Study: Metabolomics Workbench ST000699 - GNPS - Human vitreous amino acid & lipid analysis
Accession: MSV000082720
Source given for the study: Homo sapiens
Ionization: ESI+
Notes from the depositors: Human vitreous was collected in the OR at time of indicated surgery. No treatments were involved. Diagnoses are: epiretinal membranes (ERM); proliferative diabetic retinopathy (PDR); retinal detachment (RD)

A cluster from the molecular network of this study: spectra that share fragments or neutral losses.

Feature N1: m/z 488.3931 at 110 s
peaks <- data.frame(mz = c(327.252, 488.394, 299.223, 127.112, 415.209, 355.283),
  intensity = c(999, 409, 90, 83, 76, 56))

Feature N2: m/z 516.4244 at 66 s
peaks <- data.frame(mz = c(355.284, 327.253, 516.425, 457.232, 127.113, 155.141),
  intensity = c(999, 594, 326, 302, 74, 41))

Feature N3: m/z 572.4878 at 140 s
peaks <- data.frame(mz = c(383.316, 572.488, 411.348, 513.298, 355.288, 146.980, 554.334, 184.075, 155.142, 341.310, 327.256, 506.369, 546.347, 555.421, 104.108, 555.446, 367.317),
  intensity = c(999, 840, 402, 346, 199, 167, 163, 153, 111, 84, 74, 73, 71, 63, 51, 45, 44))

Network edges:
N2 = N1 +C2H4 (28.031)
N3 = N2 +C4H8 (56.063)

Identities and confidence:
N1: Tentative composition C27H54NO6+.
N2: Likely formula C29H54O6 ([M+NH4]+, ion C29H58NO6+).
N3: Assigned ions: 411.348 C25H47O4+, 383.316 C23H43O4+, 355.288 C21H39O4+, 327.256 C19H35O4+. Lipid: TG 30:0 (C33H62O6, [M+NH4]+).
